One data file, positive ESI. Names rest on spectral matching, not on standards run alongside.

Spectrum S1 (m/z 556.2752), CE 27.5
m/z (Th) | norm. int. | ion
55.0550 | 234 | C4H7+
67.0550 | 429 | C5H7+
69.0341 | 225 | C4H5O+
69.0707 | 236 | C5H9+
79.0549 | 257 | C6H7+
81.0340 | 450 | C5H5O+
81.0704 | 768 | C6H9+
91.0547 | 337 | C7H7+
93.0705 | 338 | C7H9+
95.0859 | 710 | C7H11+
105.0704 | 303 | C8H9+
119.0855 | 347 | C9H11+
127.0390 | 450 | C6H7O3+
161.1326 | 343 | C12H17+
179.1428 | 348 | C12H19O+
305.1742 | 380 | C18H25O4+
323.1846 | 999 | C18H27O5+
341.1958 | 426 | C18H29O6+
Ion formula C27H42NO11+; adduct and structure open. (p = 0.95).

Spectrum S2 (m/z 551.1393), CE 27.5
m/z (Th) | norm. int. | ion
137.0234 | 342 | C7H5O3+
311.0545 | 501 | C17H11O6+
323.0548 | 455 | C18H11O6+
337.0704 | 405 | C19H13O6+
341.0655 | 352 | C18H13O7+
353.0650 | 337 | C19H13O7+ loss of C6H14O7
365.0652 | 424 | 
377.0648 | 288 | 
395.0755 | 571 | 
407.0757 | 439 | C22H15O8+ loss of C3H12O6
413.0857 | 364 | C21H17O9+ loss of C4H10O5
425.0862 | 450 | C22H17O9+ loss of C3H10O5
443.0976 | 344 | C22H19O10+ loss of C3H8O4
467.0957 | 269 | 
479.0961 | 285 | C25H19O10+ loss of H8O4
485.1068 | 338 | C24H21O11+ loss of CH6O3
497.1072 | 999 | C25H21O11+ loss of 3 H2O
515.1181 | 670 | C25H23O12+ loss of 2 H2O
C25H27O14+; most likely C25H26O14 as [M+H]+. No structure assigned. (p = 0.95).
Chance of each structure for C25H26O14 [M+H]+: 6,8-Di-C-arabionopyranosylluteolin, O=c1cc(-c2ccc(O)c(O)c2)oc2c(C3OCC(O)C(O)C3O)c(O)c(C3OCC(O)C(O)C3O)c(O)c12, p=20%; something else, p=80%

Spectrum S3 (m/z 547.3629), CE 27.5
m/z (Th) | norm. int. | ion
67.0550 | 637 | C5H7+
79.0548 | 471 | C6H7+
81.0705 | 654 | C6H9+
91.0547 | 720 | C7H7+
93.0703 | 505 | C7H9+
105.0702 | 790 | C8H9+
107.0859 | 488 | C8H11+
109.1015 | 613 | C8H13+
119.0856 | 406 | C9H11+
133.1012 | 999 | C10H13+
147.1168 | 318 | C11H15+
151.1116 | 452 | C10H15O+
161.1324 | 265 | C12H17+
241.1948 | 290 | C18H25+
253.1432 | 743 | C14H21O4+
259.2055 | 578 | C18H27O+
271.1537 | 502 | C14H23O5+
333.2421 | 350 | C21H33O3+
Ion formula C32H51O7+; adduct and structure open. (p = 0.96).

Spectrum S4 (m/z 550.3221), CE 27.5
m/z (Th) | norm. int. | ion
69.0342 | 772 | C4H5O+
81.0706 | 873 | C6H9+
85.0290 | 754 | C4H5O2+
87.0445 | 420 | C4H7O2+
93.0704 | 637 | C7H9+
95.0860 | 931 | C7H11+
97.0288 | 722 | C5H5O2+
105.0702 | 967 | C8H9+
107.0859 | 929 | C8H11+
109.1014 | 976 | C8H13+
115.0392 | 758 | C5H7O3+
119.0856 | 699 | C9H11+
121.1016 | 428 | C9H13+
133.0495 | 909 | C5H9O4+
133.1013 | 330 | C10H13+
137.0596 | 443 | C8H9O2+
147.1167 | 489 | C11H15+
203.1788 | 999 | C15H23+
C26H48NO11+; most likely C26H44O11 as [M+NH4]+. No structure assigned. (p = 0.96).

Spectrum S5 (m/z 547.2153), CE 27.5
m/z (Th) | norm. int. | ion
113.0213 | 7 | C3H6NaO3+
155.0318 | 20 | C5H8NaO4+
189.0529 | 8 | C9H10NaO3+
204.0759 | 36 | C10H13NaO3+•
205.0836 | 5 | C10H14NaO3+
217.0831 | 24 | C11H14NaO3+
365.1211 | 6 | C16H22NaO8+ loss of C10H14O3
415.1730 | 5 | C21H28NaO7+ loss of C5H8O4
511.2841 | 6 | 
547.2141 | 999 | C26H36NaO11+ precursor
C26H36NaO11+; most likely C26H36O11 as [M+Na]+. No structure assigned. (p = 0.94).

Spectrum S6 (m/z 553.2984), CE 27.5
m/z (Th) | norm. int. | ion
67.0551 | 12 | C5H7+
79.0551 | 9 | C6H7+
81.0707 | 10 | C6H9+
84.0189 | 6 | 
91.0549 | 9 | C7H7+
95.0111 | 8 | C3H4NaO2+
95.0495 | 6 | C6H7O+
185.0426 | 17 | C6H10NaO5+
201.0376 | 9 | C6H10NaO6+
203.0523 | 20 | C6H12NaO6+
259.0805 | 17 | 
331.0999 | 32 | C12H20NaO9+
359.1329 | 6 | 
373.1432 | 7 | 
415.1963 | 7 | C20H31O9+ loss of C7H15NaO
483.2205 | 14 | C22H36NaO10+ loss of C5H10
535.2874 | 11 | C27H44NaO9+ loss of H2O
553.2981 | 999 | C27H46NaO10+ precursor
C27H46NaO10+; most likely C27H46O10 as [M+Na]+. No structure assigned. (p = 0.91).

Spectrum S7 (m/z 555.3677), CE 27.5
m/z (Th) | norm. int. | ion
55.0551 | 362 | C4H7+
67.0550 | 828 | C5H7+
69.0706 | 422 | C5H9+
79.0549 | 911 | C6H7+
81.0705 | 786 | C6H9+
91.0547 | 999 | C7H7+
93.0704 | 679 | C7H9+
95.0496 | 371 | C6H7O+
95.0860 | 492 | C7H11+
97.0652 | 487 | C6H9O+
105.0702 | 855 | C8H9+
107.0859 | 317 | C8H11+
119.0857 | 549 | C9H11+
131.0856 | 337 | C10H11+
133.1011 | 373 | C10H13+
147.1167 | 321 | C11H15+
275.2004 | 807 | C18H27O2+
555.3702 | 658 | C34H51O6+ precursor
Ion formula C34H51O6+; adduct and structure open. (p = 0.98).

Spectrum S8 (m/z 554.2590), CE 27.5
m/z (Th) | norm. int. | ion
129.0700 | 155 | C10H9+
131.0492 | 203 | C9H7O+
137.0595 | 540 | C8H9O2+
151.0752 | 148 | C9H11O2+
161.0597 | 116 | C10H9O2+
163.0751 | 713 | C10H11O2+
174.0669 | 140 | C11H10O2+•
175.0752 | 681 | C11H11O2+
177.0909 | 999 | C11H13O2+
189.0910 | 177 | C12H13O2+
221.1168 | 200 | C13H17O3+
233.0804 | 521 | C13H13O4+
235.0961 | 257 | C13H15O4+
253.0859 | 131 | C16H13O3+
285.1129 | 210 | C17H17O4+
327.1227 | 247 | 
331.1537 | 255 | C19H23O5+
345.1319 | 120 | 
C27H40NO11+; most likely C27H36O11 as [M+NH4]+. No structure assigned. (p = 0.98).

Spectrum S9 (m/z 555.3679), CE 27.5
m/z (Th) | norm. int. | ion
55.0551 | 397 | C4H7+
67.0550 | 890 | C5H7+
69.0706 | 376 | C5H9+
79.0549 | 999 | C6H7+
81.0705 | 829 | C6H9+
91.0547 | 936 | C7H7+
93.0704 | 781 | C7H9+
95.0860 | 472 | C7H11+
105.0703 | 745 | C8H9+
107.0859 | 375 | C8H11+
119.0857 | 544 | C9H11+
131.0854 | 325 | C10H11+
133.1011 | 364 | C10H13+
145.1013 | 378 | C11H13+
147.1169 | 413 | C11H15+
257.1898 | 369 | C18H25O+
275.2004 | 748 | C18H27O2+
555.3702 | 707 | C34H51O6+ precursor
Ion formula C34H51O6+; adduct and structure open. (p = 0.98).

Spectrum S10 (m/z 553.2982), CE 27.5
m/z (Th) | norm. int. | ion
55.0551 | 12 | C4H7+
79.0550 | 13 | C6H7+
81.0708 | 22 | C6H9+
93.0705 | 13 | C7H9+
95.0864 | 16 | C7H11+
119.0856 | 15 | C9H11+
121.1019 | 18 | C9H13+
137.0596 | 20 | C8H9O2+
167.0706 | 16 | C9H11O3+
251.1270 | 50 | 
261.8794 | 13 | 
269.1360 | 68 | C12H22NaO5+
281.0730 | 13 | 
307.1548 | 25 | C17H23O5+
325.1639 | 35 | 
509.2691 | 20 | 
535.2921 | 43 | 
553.2989 | 999 | C27H46NaO10+ precursor
C27H46NaO10+; most likely C27H46O10 as [M+Na]+. No structure assigned. (p = 0.91).

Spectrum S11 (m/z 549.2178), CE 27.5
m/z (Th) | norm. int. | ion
67.0549 | 102 | C5H7+
79.0549 | 110 | C6H7+
85.0290 | 142 | C4H5O2+
99.0444 | 110 | C5H7O2+
105.0701 | 116 | C8H9+
107.0496 | 145 | C7H7O+
109.1014 | 400 | C8H13+
119.0857 | 106 | C9H11+
133.1011 | 125 | C10H13+
137.0960 | 591 | C9H13O+
143.0854 | 171 | C11H11+
147.0803 | 132 | C10H11O+
161.0960 | 999 | C11H13O+
165.0910 | 913 | C10H13O2+
189.0909 | 214 | C12H13O2+
207.1015 | 612 | C12H15O3+
225.1121 | 91 | C12H17O4+
387.1647 | 260 | C18H27O9+ loss of C6H10O5
C24H37O14+; most likely C24H36O14 as [M+H]+. No structure assigned. (p = 0.84).
Chance of each structure for C24H38O15 [M+H-H2O]+: CC(=CC=CCC(C)C(O)CC(=O)O)C(=O)OCC1OC(OC2(CO)OC(CO)C(O)C2O)C(O)C(O)C1O, p=19%; something else, p=81%

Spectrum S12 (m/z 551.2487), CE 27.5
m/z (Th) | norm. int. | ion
65.0394 | 46 | C5H5+
81.0340 | 35 | 
91.0545 | 34 | 
105.0706 | 37 | 
107.0857 | 71 | C8H11+
121.1013 | 57 | C9H13+
133.1011 | 282 | C10H13+
137.0593 | 51 | C8H9O2+
137.0960 | 167 | C9H13O+
140.0465 | 57 | 
153.0181 | 42 | C7H5O4+
171.0650 | 52 | C8H11O4+
181.0494 | 999 | C9H9O4+
191.1428 | 127 | C13H19O+
199.0597 | 58 | C9H11O5+
325.0893 | 43 | 
343.1025 | 62 | C15H19O9+
551.2462 | 88 | C28H39O11+ precursor
C28H39O11+; most likely C28H38O11 as [M+H]+. No structure assigned. Class: Tannins. (p = 0.93).
Chance of each structure for C28H38O11 [M+H]+: COc1cc(C(=O)OCC2OC(OC(C)C=CC3C(C)=CC(=O)CC3(C)C)C(O)C(O)C2O)cc(OC)c1O (in silico), p=22%; something else, p=78%

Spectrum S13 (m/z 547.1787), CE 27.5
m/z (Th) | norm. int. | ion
83.0109 | 5 | C2H4NaO2+
95.0109 | 8 | C3H4NaO2+
113.0212 | 9 | C3H6NaO3+
127.0367 | 5 | C4H8NaO3+
155.0316 | 44 | C5H8NaO4+
159.0417 | 5 | C8H8NaO2+
171.0267 | 6 | C5H8NaO5+
218.0550 | 29 | C10H11NaO4+•
223.0950 | 6 | C10H16NaO4+
335.1106 | 5 | C15H20NaO7+
367.1360 | 32 | C16H24NaO8+ loss of C9H8O4
385.1452 | 16 | 
415.1353 | 11 | C20H24NaO8+ loss of C5H8O4
547.1785 | 999 | C25H32NaO12+ precursor
C25H32NaO12+; most likely C25H32O12 as [M+Na]+. No structure assigned. (p = 0.98).

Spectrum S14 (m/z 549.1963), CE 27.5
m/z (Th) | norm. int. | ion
69.0342 | 135 | C4H5O+
85.0290 | 104 | C4H5O2+
252.0780 | 342 | C16H12O3+•
269.1177 | 81 | C17H17O3+
284.1040 | 83 | C17H16O4+•
285.1120 | 118 | C17H17O4+
295.0960 | 81 | C18H15O4+
296.1039 | 169 | C18H16O4+•
297.1121 | 92 | C18H17O4+
311.1281 | 83 | C19H19O4+
313.1070 | 157 | C18H17O5+
325.1072 | 108 | C19H17O5+
327.1225 | 80 | C19H19O5+
339.1221 | 150 | C20H19O5+
343.1537 | 519 | C20H23O5+
371.1487 | 400 | C21H23O6+ loss of C6H10O6
387.1433 | 127 | C21H23O7+ loss of C6H10O5
549.1959 | 999 | C27H33O12+ precursor
Best ion formula, uncertain: C27H33O12+. (p = 0.81).

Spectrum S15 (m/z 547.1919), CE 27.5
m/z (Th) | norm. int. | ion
69.0343 | 45 | C4H5O+
81.0342 | 30 | 
84.0450 | 604 | C4H6NO+
99.0444 | 63 | C5H7O2+
101.0713 | 60 | C4H9N2O+
123.0445 | 44 | C7H7O2+
130.0499 | 981 | C5H8NO3+
147.0452 | 27 | 
147.0763 | 999 | C5H11N2O3+
151.0389 | 95 | C8H7O3+
245.1128 | 78 | C10H17N2O5+
303.0856 | 45 | C16H15O6+
C26H31N2O11+; most likely C26H30N2O11 as [M+H]+. No structure assigned. (p = 0.94).

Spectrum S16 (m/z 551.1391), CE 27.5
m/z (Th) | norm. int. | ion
137.0235 | 444 | C7H5O3+
311.0547 | 620 | C17H11O6+
323.0548 | 559 | C18H11O6+
337.0699 | 579 | C19H13O6+
341.0654 | 490 | C18H13O7+
349.0704 | 280 | 
353.0645 | 466 | 
365.0649 | 428 | 
395.0762 | 667 | 
407.0760 | 621 | C22H15O8+ loss of C3H12O6
413.0863 | 425 | C21H17O9+ loss of C4H10O5
425.0869 | 699 | C22H17O9+ loss of C3H10O5
443.0974 | 518 | C22H19O10+ loss of C3H8O4
467.0973 | 366 | C24H19O10+ loss of CH8O4
479.0959 | 287 | 
485.1075 | 673 | C24H21O11+ loss of CH6O3
497.1074 | 999 | C25H21O11+ loss of 3 H2O
515.1187 | 589 | C25H23O12+ loss of 2 H2O
C25H27O14+; most likely C25H26O14 as [M+H]+. No structure assigned. (p = 0.95).
Chance of each structure for C25H26O14 [M+H]+: 6,8-Di-C-arabionopyranosylluteolin, O=c1cc(-c2ccc(O)c(O)c2)oc2c(C3OCC(O)C(O)C3O)c(O)c(C3OCC(O)C(O)C3O)c(O)c12, p=20%; something else, p=80%

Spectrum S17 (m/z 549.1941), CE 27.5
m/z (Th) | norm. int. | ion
79.0549 | 5 | 
93.0704 | 6 | 
105.0697 | 8 | C8H9+
122.0365 | 6 | 
132.0777 | 5 | 
137.0596 | 48 | C8H9O2+
153.0188 | 8 | C7H5O4+
159.0705 | 5 | 
161.0591 | 7 | C10H9O2+
167.0700 | 8 | C9H11O3+
167.2166 | 5 | 
221.0415 | 13 | C9H10NaO5+
222.9287 | 5 | 
320.0168 | 6 | 
351.1410 | 163 | C16H24NaO7+ loss of C9H10O5
549.1921 | 999 | C25H34NaO12+ precursor
C25H34NaO12+; most likely C25H34O12 as [M+Na]+. No structure assigned. (p = 0.99).
Chance of each structure for C25H34O12 [M+Na]+: Eucalmaidin C, COc1cc(C(=O)O)cc(OC)c1OC1OC(COC(=O)C2=CCC(C(C)(C)O)CC2)C(O)C(O)C1O, p=31%; something else, p=69%

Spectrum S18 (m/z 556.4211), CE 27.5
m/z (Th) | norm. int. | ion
57.0707 | 273 | C4H9+
71.0864 | 159 | C5H11+
79.0549 | 115 | C6H7+
81.0708 | 115 | C6H9+
83.0859 | 147 | C6H11+
89.0603 | 112 | 
93.0703 | 156 | C7H9+
95.0859 | 209 | C7H11+
133.0860 | 131 | 
135.1165 | 301 | C10H15+
145.1012 | 218 | C11H13+
163.1116 | 250 | C11H15O+
227.1279 | 784 | C12H19O4+
283.1541 | 735 | C15H23O5+
283.2643 | 265 | C18H35O2+
300.2895 | 119 | C18H38NO2+
313.2733 | 999 | C19H37O3+
521.3835 | 987 | C31H53O6+ loss of H2O + NH3
C31H58NO7+; most likely C31H54O7 as [M+NH4]+. No structure assigned. (p = 0.95).

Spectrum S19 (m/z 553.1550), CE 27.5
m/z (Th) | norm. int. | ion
121.0286 | 999 | C7H5O2+
139.0391 | 70 | C7H7O3+
153.0183 | 78 | C7H5O4+
163.0390 | 214 | C9H7O3+
205.0496 | 70 | C11H9O4+
217.0504 | 79 | C12H9O4+
231.0288 | 138 | C12H7O5+
249.0388 | 90 | C12H9O6+
261.0392 | 151 | C13H9O6+
271.0594 | 82 | C15H11O5+
285.0384 | 97 | 
315.0497 | 124 | C16H11O7+
333.0589 | 91 | 
345.0600 | 99 | C17H13O8+
363.0704 | 290 | C17H15O9+ loss of C8H14O5
379.0807 | 74 | 
381.0810 | 189 | C17H17O10+ loss of C8H12O4
481.1120 | 94 | C25H21O10+ loss of H8O4
C25H29O14+; most likely C25H28O14 as [M+H]+. No structure assigned. (p = 0.98).

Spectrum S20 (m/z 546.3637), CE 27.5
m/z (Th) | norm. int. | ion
55.0551 | 241 | C4H7+
67.0550 | 751 | C5H7+
71.0499 | 297 | C4H7O+
79.0549 | 372 | C6H7+
81.0342 | 352 | C5H5O+
81.0705 | 999 | C6H9+
91.0548 | 512 | C7H7+
93.0704 | 335 | C7H9+
95.0497 | 238 | C6H7O+
105.0703 | 287 | C8H9+
119.0858 | 230 | C9H11+
133.1015 | 284 | C10H13+
193.1224 | 231 | C12H17O2+
211.1327 | 335 | C12H19O3+
285.1695 | 298 | C15H25O5+
301.2011 | 277 | C16H29O5+
435.2738 | 247 | C25H39O6+ loss of C3H13NO3
453.2843 | 591 | C25H41O7+ loss of C3H11NO2
C28H52NO9+; most likely C28H48O9 as [M+NH4]+. No structure assigned. (p = 0.98).

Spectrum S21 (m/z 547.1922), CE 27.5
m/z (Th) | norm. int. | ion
69.0343 | 45 | C4H5O+
81.0340 | 28 | 
84.0450 | 587 | C4H6NO+
99.0446 | 49 | C5H7O2+
101.0713 | 59 | C4H9N2O+
119.0494 | 20 | 
123.0442 | 131 | C7H7O2+
130.0500 | 879 | C5H8NO3+
139.0388 | 40 | C7H7O3+
147.0444 | 65 | C9H7O2+
147.0764 | 999 | C5H11N2O3+
151.0390 | 201 | C8H7O3+
165.0549 | 23 | 
181.0499 | 23 | 
245.1134 | 117 | C10H17N2O5+
303.0861 | 177 | C16H15O6+
C26H31N2O11+; most likely C26H30N2O11 as [M+H]+. No structure assigned. (p = 0.94).

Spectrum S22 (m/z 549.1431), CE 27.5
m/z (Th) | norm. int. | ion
207.0024 | 16 | 
225.0123 | 112 | 
287.0276 | 166 | 
305.0496 | 146 | 
305.1083 | 42 | 
323.0501 | 22 | 
335.0606 | 64 | 
336.0438 | 72 | 
353.0703 | 247 | 
354.0698 | 21 | 
415.0870 | 42 | 
433.0983 | 70 | 
434.0827 | 37 | 
451.1073 | 271 | 
452.1044 | 17 | 
513.1228 | 31 | C28H14FN8O2+ loss of 2 H2O
531.1335 | 104 | C28H16FN8O3+ loss of H2O
549.1441 | 999 | C28H18FN8O4+ precursor
Ion C28H18FN8O4+; neutral C28H17FN8O4, RDBE 24; structure open.

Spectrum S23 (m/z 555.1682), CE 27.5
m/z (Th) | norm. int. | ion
79.0161 | 21 | 
95.0109 | 27 | 
137.0596 | 58 | C8H9O2+
141.0521 | 34 | C5H10NaO3+
153.0164 | 26 | 
161.0593 | 24 | 
185.0419 | 24 | 
227.0529 | 28 | C8H12NaO6+
232.0703 | 243 | C11H13NaO4+•
253.0323 | 21 | 
271.0416 | 54 | 
275.0884 | 21 | 
307.1149 | 28 | C14H20NaO6+
335.1087 | 21 | 
469.1668 | 106 | C20H30NaO11+ loss of C3H2O3
511.1780 | 694 | C22H32NaO12+ loss of CO2
512.1823 | 25 | 
555.1672 | 999 | C23H32NaO14+ precursor
C23H32NaO14+; most likely C23H32O14 as [M+Na]+. No structure assigned. (p = 0.98).
Chance of each structure for C23H32O14 [M+Na]+: COc1cc(C=CCO)cc(OC)c1OC(CO)COC1OC(COC(=O)CC(=O)O)C(O)C(O)C1O (in silico), p=19%; something else, p=81%

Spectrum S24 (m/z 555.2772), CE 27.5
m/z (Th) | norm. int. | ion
69.0342 | 23 | 
70.0407 | 130 | 
81.0342 | 16 | 
81.0706 | 28 | 
85.0290 | 30 | 
91.0548 | 17 | 
93.0705 | 23 | 
95.0863 | 19 | 
97.0289 | 37 | C5H5O2+
99.0811 | 21 | 
121.1016 | 18 | 
127.0392 | 21 | 
137.0596 | 17 | 
153.0180 | 93 | C7H5O4+
225.1094 | 669 | C10H18NaO4+
393.2242 | 759 | C20H34NaO6+ loss of C6H10O5
394.2299 | 22 | 
555.2774 | 999 | C26H44NaO11+ precursor
C26H44NaO11+; most likely C26H44O11 as [M+Na]+. No structure assigned. (p = 0.93).

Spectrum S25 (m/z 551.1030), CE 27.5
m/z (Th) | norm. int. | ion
69.0342 | 66 | C4H5O+
81.0341 | 58 | C5H5O+
85.0290 | 70 | C4H5O2+
87.0082 | 47 | C3H3O3+
97.0288 | 32 | C5H5O2+
105.0186 | 25 | C3H5O4+
109.0287 | 38 | C6H5O2+
127.0391 | 60 | C6H7O3+
137.0233 | 37 | C7H5O3+
153.0180 | 62 | C7H5O4+
159.0288 | 44 | C6H7O5+
165.0184 | 25 | C8H5O4+
201.0543 | 20 | C12H9O3+
229.0492 | 55 | C13H9O4+
231.0500 | 21 | C9H11O7+
257.0440 | 32 | C14H9O5+
303.0496 | 999 | C15H11O7+
304.0533 | 29 | 
Putatively Quercetin 3-O-malonylglucoside (C24H22O15, [M+H]+): O=C(O)CC(=O)OCC1OC(Oc2c(-c3ccc(O)c(O)c3)oc3cc(O)cc(O)c3c2=O)C(O)C(O)C1O Stereochemistry is not determined.

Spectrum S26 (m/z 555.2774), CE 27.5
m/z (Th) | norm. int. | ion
93.0681 | 17 | 
137.0569 | 17 | 
165.0866 | 20 | 
223.1292 | 28 | 
225.1095 | 561 | C10H18NaO4+
393.2244 | 693 | C20H34NaO6+ loss of C6H10O5
394.2291 | 16 | 
555.2792 | 999 | C26H44NaO11+ precursor
C26H44NaO11+; most likely C26H44O11 as [M+Na]+. No structure assigned. (p = 0.94).

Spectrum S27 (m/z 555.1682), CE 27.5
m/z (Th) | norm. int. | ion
79.0161 | 21 | 
95.0109 | 27 | 
137.0596 | 58 | C8H9O2+
141.0521 | 34 | C5H10NaO3+
153.0164 | 26 | 
161.0593 | 24 | 
185.0419 | 24 | 
227.0529 | 28 | C8H12NaO6+
232.0703 | 243 | C11H13NaO4+•
253.0323 | 21 | 
271.0416 | 54 | 
275.0884 | 21 | 
307.1149 | 28 | C14H20NaO6+
335.1087 | 21 | 
469.1668 | 106 | C20H30NaO11+ loss of C3H2O3
511.1780 | 694 | C22H32NaO12+ loss of CO2
512.1823 | 25 | 
555.1672 | 999 | C23H32NaO14+ precursor
C23H32NaO14+; most likely C23H32O14 as [M+Na]+. No structure assigned. (p = 0.98).
Chance of each structure for C23H32O14 [M+Na]+: COc1cc(C=CCO)cc(OC)c1OC(CO)COC1OC(COC(=O)CC(=O)O)C(O)C(O)C1O (in silico), p=19%; something else, p=81%

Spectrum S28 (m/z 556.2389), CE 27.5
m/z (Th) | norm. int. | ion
103.0548 | 75 | C8H7+
122.0365 | 59 | 
129.0699 | 204 | C10H9+
131.0494 | 196 | C9H7O+
137.0596 | 999 | C8H9O2+
153.0544 | 98 | C8H9O3+
157.0648 | 211 | C11H9O+
160.0519 | 53 | 
163.0751 | 97 | C10H11O2+
174.0674 | 68 | 
175.0753 | 272 | C11H11O2+
187.0753 | 292 | C12H11O2+
189.0908 | 390 | C12H13O2+
217.0852 | 97 | C13H13O3+
291.1018 | 72 | C19H15O3+
311.1279 | 143 | 
323.1285 | 140 | 
341.1375 | 151 | 
C26H34O12, [M+NH4]+, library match (level 2). SMILES C1(O)C(O)C(CO)OC(Oc2ccc(C3OCC(C(O)c4ccc(O)c(OC)c4)C3CO)cc2OC)C1O Stereochemistry is not determined.

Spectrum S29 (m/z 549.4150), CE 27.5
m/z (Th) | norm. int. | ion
55.0550 | 472 | C4H7+
67.0549 | 475 | C5H7+
69.0706 | 381 | C5H9+
79.0549 | 300 | C6H7+
81.0341 | 529 | C5H5O+
81.0705 | 622 | C6H9+
83.0861 | 417 | C6H11+
85.0290 | 194 | C4H5O2+
91.0548 | 269 | C7H7+
93.0705 | 225 | C7H9+
95.0496 | 245 | C6H7O+
95.0859 | 492 | C7H11+
105.0701 | 202 | C8H9+
109.1017 | 214 | C8H13+
119.0856 | 190 | C9H11+
193.1223 | 508 | C12H17O2+
211.1327 | 549 | C12H19O3+
549.4144 | 999 | C33H57O6+ precursor
Ion formula C33H57O6+; adduct and structure open. Class: Glycerolipids. (p = 0.98).

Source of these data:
Organism listed for the study: Stachyurus yunnanensis
Mass spectrometer: Q Exactive
Study: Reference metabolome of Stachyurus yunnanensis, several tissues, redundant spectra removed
